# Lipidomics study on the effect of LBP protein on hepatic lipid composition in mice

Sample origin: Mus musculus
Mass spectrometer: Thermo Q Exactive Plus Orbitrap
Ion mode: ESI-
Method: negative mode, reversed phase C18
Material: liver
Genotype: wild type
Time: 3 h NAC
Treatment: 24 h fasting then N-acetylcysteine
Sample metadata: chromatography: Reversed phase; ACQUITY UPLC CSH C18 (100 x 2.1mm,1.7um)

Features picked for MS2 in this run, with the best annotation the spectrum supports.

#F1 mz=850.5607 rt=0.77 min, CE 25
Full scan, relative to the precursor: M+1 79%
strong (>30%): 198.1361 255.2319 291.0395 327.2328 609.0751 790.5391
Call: Head-group and chain ions give phosphatidylcholine: PC 16:0_22:6, C46H80NO8P, [M+HCOO]-.
Annotated peaks: 255.2319: C16H31O2-; 327.2328: C22H31O2-; 790.5391: C45H77NO8P- loss of C2H4O2

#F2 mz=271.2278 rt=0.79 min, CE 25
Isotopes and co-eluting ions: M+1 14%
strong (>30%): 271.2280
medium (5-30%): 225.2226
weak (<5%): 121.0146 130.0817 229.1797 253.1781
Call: Ion formula C16H31O3-; adduct and structure open.
Annotated peaks: 225.2226: C15H29O- loss of CH2O2; 229.1797: C13H25O3- loss of C3H6; 271.2280: C16H31O3- precursor

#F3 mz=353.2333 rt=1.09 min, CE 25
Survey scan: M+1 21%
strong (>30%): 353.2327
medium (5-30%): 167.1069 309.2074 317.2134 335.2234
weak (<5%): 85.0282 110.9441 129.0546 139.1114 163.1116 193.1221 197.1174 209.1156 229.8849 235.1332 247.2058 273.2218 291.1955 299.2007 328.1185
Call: Likely formula C20H34O5 ([M-H]-, ion C20H33O5-).
Structure candidates for C20H34O5 [M-H]-, most likely first: dinoprost, CCCCCC(O)C=CC1C(O)CC(O)C1CC=CCCCC(=O)O, p=12%; 6-beta-Prostaglandin I1, CCCCCC(O)C=CC1C(O)CC2OC(CCCCC(=O)O)CC21, p=8%; something else, p=80%
Annotated peaks: 167.1069: C10H15O2- loss of C10H18O3; 197.1174: C11H17O3- loss of C9H16O2; 235.1332: C14H19O3- loss of C6H14O2; 247.2058: C17H27O- loss of C3H6O4; 273.2218: C19H29O- loss of CH4O4; 291.1955: C18H27O3- loss of C2H6O2; 299.2007: C20H27O2- loss of 3 H2O; 309.2074: C18H29O4- loss of C2H4O; 335.2234: C20H31O4- loss of H2O; 353.2327: C20H33O5- precursor

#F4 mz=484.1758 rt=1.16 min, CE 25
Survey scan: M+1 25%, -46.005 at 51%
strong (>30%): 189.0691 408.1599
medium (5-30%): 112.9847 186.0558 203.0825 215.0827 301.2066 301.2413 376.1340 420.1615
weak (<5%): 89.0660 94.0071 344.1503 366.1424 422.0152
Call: Ion formula C21H30N3O8S-; adduct and structure open.
Annotated peaks: 203.0825: C11H11N2O2-; 215.0827: C12H11N2O2-; 376.1340: C18H22N3O4S- loss of C3H8O4; 408.1599: C19H26N3O5S- loss of C2H4O3

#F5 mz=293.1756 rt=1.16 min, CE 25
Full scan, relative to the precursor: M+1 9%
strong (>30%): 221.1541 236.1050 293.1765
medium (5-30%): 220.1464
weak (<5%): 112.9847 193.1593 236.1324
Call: Ion formula C17H25O4-; adduct and structure open.
Annotated peaks: 220.1464: C14H20O2-•; 221.1541: C14H21O2- loss of C3H4O2; 236.1050: C13H16O4-•; 293.1765: C17H25O4- precursor

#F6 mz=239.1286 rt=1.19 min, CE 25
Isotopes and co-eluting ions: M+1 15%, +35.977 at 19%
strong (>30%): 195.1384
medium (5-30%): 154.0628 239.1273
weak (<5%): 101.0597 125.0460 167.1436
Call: Likely formula C13H20O4 ([M-H]-, ion C13H19O4-).
Structure candidates for C13H20O4 [M-H]-, most likely first: CC(C)CC(=O)C1=C(O)C(CC(C)C)OC1=O, p=7%; CC(C)(C)C(=O)C1(O)OC(=O)C=C1C(C)(C)C (in silico), p=7%; something else, p=86%
Annotated peaks: 101.0597: C5H9O2- loss of C8H10O2; 154.0628: C8H10O3-•; 167.1436: C11H19O- loss of C2O3; 195.1384: C12H19O2- loss of CO2; 239.1273: C13H19O4- precursor

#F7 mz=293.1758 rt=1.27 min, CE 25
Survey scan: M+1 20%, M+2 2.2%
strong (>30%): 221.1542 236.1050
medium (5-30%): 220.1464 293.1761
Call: Likely formula C17H26O4 ([M-H]-, ion C17H25O4-).
Structure candidates for C17H26O4 [M-H]-, most likely first: CC(C)(C)C1=CC(O)(CCC(=O)O)C=C(C(C)(C)C)C1=O, p=37%; CCOC(=O)C1=CC(O)(C(C)(C)C)C(=O)C(C(C)(C)C)=C1, p=4%; (3,5-ditert-butyl-4-hydroxyphenyl) 3-hydroxypropanoate, CC(C)(C)c1cc(OC(=O)CCO)cc(C(C)(C)C)c1O, p=4%; something else, p=55%
Annotated peaks: 220.1464: C14H20O2-•; 221.1542: C14H21O2- loss of C3H4O2; 236.1050: C13H16O4-•; 293.1761: C17H25O4- precursor

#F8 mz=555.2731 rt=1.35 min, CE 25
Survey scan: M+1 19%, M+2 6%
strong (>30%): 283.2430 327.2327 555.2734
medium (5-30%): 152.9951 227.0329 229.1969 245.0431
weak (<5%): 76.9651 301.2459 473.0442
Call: LPG 22:6, C28H45O9P, [M-H]-; lysophosphatidylglycerol by its class-specific fragments.
Annotated peaks: 152.9951: C3H6O5P-; 227.0329: C6H12O7P-; 229.1969: C17H25-; 245.0431: C6H14O8P-; 283.2430: C21H31-; 327.2327: C22H31O2-; 555.2734: C28H44O9P- precursor

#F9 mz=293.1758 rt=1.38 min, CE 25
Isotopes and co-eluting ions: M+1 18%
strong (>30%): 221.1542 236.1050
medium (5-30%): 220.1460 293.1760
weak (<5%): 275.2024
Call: Ion formula C17H25O4-; adduct and structure open.
Annotated peaks: 220.1460: C14H20O2-•; 221.1542: C14H21O2- loss of C3H4O2; 236.1050: C13H16O4-•; 293.1760: C17H25O4- precursor

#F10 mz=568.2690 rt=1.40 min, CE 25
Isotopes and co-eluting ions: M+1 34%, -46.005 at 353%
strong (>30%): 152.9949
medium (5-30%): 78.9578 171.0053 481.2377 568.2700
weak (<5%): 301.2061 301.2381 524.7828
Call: Ion formula C28H43NO9P-; adduct and structure open.
Annotated peaks: 152.9949: C3H6O5P-; 171.0053: C3H8O6P-; 568.2700: C28H43NO9P- precursor

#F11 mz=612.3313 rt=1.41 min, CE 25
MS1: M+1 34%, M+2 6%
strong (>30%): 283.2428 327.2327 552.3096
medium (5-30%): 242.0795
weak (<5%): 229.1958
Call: Fragments are those of a lysophosphatidylcholine. Mass fits LPC 22:6, C30H50NO7P, as [M+HCOO]-.
Annotated peaks: 229.1958: C17H25-; 242.0795: C7H17NO6P-; 283.2428: C21H31-; 327.2327: C22H31O2-; 552.3096: C29H47NO7P- loss of C2H4O2

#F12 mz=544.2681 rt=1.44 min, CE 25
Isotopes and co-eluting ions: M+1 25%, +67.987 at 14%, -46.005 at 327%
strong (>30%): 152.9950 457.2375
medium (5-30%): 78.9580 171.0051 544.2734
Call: Ion formula C26H43NO9P-; adduct and structure open. Likely class: Glycerophospholipids.
Annotated peaks: 78.9580: O3P-; 152.9950: C3H6O5P-; 544.2734: C26H43NO9P- precursor
